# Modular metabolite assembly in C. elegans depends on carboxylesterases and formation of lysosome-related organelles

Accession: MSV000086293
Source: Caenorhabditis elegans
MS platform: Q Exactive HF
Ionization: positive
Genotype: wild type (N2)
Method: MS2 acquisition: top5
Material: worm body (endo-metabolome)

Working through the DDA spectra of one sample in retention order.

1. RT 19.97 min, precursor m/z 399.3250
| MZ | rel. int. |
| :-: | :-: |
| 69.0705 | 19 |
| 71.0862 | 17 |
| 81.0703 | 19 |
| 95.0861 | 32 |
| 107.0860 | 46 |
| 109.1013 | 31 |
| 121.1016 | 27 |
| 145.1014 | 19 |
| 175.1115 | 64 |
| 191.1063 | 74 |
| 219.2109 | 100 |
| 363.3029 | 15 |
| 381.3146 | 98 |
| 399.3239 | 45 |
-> Composition C27H43O2+; not identified further.
Structure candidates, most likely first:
CC(C)CCCC(C)C1CCC2C3=C(CCC21C)C1(C)CCC(O)CC1=CC3=O as [M+H]+ (0.23)
CC(C)CCCC(C)C1CCC2C3=C(CCC21C)C1(C)CCC(O)CC1(O)C(O)C3O as [M+H-2H2O]+ (0.12)
CC1=C(C=CC2=CCCC3(C)C2CCC3C(C)CCCC(C)C)CC(O)CC1=O as [M+H]+ (0.09)
other (0.56)
Annotated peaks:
m/z 69.0705 C5H9+
m/z 71.0862 C5H11+
m/z 81.0703 C6H9+
m/z 95.0861 C7H11+
m/z 107.0860 C8H11+
m/z 109.1013 C8H13+
m/z 121.1016 C9H13+
m/z 145.1014 C11H13+
m/z 175.1115 C12H15O+
m/z 219.2109 C16H27+
m/z 399.3239 precursor

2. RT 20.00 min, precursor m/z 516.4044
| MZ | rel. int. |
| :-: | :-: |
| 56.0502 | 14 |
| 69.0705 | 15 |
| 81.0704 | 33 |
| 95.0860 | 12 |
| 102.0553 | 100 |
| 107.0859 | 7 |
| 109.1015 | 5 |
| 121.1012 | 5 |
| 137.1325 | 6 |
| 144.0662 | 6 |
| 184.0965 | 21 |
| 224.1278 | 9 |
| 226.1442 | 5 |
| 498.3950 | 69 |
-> Composition C32H54NO4+; not identified further.
Annotated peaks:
m/z 56.0502 C3H6N+
m/z 69.0705 C5H9+
m/z 81.0704 C6H9+
m/z 95.0860 C7H11+
m/z 102.0553 C4H8NO2+
m/z 107.0859 C8H11+
m/z 109.1015 C8H13+
m/z 121.1012 C9H13+
m/z 137.1325 C10H17+
m/z 144.0662 C6H10NO3+
m/z 184.0965 C9H14NO3+
m/z 226.1442 C12H20NO3+
m/z 498.3950 C32H52NO3+

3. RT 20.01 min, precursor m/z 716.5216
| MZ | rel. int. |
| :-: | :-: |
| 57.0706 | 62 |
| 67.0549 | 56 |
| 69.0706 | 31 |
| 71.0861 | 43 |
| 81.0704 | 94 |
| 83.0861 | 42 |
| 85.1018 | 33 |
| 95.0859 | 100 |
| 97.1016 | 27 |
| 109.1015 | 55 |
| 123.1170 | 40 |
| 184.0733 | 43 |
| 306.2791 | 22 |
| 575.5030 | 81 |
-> Composition C39H75NO8P+; not identified further.
Annotated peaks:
m/z 57.0706 C4H9+
m/z 67.0549 C5H7+
m/z 69.0706 C5H9+
m/z 71.0861 C5H11+
m/z 81.0704 C6H9+
m/z 83.0861 C6H11+
m/z 85.1018 C6H13+
m/z 95.0859 C7H11+
m/z 97.1016 C7H13+
m/z 109.1015 C8H13+
m/z 123.1170 C9H15+
m/z 184.0733 C5H15NO4P+

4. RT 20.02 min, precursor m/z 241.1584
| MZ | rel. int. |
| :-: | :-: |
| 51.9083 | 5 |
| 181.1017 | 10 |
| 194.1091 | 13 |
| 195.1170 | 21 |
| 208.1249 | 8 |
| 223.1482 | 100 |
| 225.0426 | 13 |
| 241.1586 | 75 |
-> Composition C17H21O+; not identified further.
Annotated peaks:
m/z 181.1017 C14H13+
m/z 194.1091 C15H14+•
m/z 195.1170 C15H15+
m/z 223.1482 C17H19+
m/z 241.1586 precursor

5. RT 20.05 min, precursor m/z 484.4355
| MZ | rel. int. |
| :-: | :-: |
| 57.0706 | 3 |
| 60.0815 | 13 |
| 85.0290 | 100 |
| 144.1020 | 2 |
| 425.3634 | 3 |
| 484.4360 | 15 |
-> CAR 22:0, C29H57NO4, [M+H]+; acylcarnitine by its class-specific fragments.
Annotated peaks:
m/z 60.0815 C3H10N+
m/z 85.0290 C4H5O2+
m/z 484.4360 precursor

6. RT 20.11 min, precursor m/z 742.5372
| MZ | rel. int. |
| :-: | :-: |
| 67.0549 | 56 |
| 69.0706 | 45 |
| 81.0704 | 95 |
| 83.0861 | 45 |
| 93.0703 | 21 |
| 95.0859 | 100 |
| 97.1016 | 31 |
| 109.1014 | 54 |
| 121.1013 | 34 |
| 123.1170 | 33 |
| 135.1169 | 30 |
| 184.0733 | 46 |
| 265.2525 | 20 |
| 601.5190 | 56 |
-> Composition C41H77NO8P+; not identified further.
Annotated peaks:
m/z 67.0549 C5H7+
m/z 69.0706 C5H9+
m/z 81.0704 C6H9+
m/z 83.0861 C6H11+
m/z 93.0703 C7H9+
m/z 95.0859 C7H11+
m/z 97.1016 C7H13+
m/z 109.1014 C8H13+
m/z 121.1013 C9H13+
m/z 123.1170 C9H15+
m/z 135.1169 C10H15+
m/z 184.0733 C5H15NO4P+

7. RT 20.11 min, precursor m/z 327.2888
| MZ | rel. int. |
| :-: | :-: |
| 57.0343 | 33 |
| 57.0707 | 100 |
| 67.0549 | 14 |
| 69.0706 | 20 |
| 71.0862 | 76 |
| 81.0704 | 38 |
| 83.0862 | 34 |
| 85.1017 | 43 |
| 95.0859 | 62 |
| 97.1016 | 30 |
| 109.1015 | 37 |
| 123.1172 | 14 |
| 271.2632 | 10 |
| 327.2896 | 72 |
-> Lipid MG 17:0 (C20H40O4, [M+H-H2O]+); chains and positions are not fixed.
Annotated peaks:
m/z 57.0343 C3H5O+
m/z 57.0707 C4H9+
m/z 67.0549 C5H7+
m/z 69.0706 C5H9+
m/z 71.0862 C5H11+
m/z 81.0704 C6H9+
m/z 83.0862 C6H11+
m/z 85.1017 C6H13+
m/z 95.0859 C7H11+
m/z 97.1016 C7H13+
m/z 109.1015 C8H13+
m/z 123.1172 C9H15+
m/z 271.2632 C17H35O2+
m/z 327.2896 precursor

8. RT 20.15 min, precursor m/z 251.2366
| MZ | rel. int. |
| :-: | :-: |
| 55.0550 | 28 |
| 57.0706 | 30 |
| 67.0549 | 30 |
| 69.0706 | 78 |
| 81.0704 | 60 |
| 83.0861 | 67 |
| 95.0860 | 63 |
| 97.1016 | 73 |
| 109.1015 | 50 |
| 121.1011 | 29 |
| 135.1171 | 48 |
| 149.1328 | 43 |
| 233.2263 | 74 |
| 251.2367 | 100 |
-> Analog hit: FA 18:1 | [M+H-H2O]+ | delta -14.0157 | -CH2. Ion formula C17H31O+.
Annotated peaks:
m/z 55.0550 C4H7+
m/z 57.0706 C4H9+
m/z 67.0549 C5H7+
m/z 69.0706 C5H9+
m/z 81.0704 C6H9+
m/z 83.0861 C6H11+
m/z 95.0860 C7H11+
m/z 97.1016 C7H13+
m/z 109.1015 C8H13+
m/z 121.1011 C9H13+
m/z 135.1171 C10H15+
m/z 149.1328 C11H17+
m/z 233.2263 C17H29+
m/z 251.2367 precursor
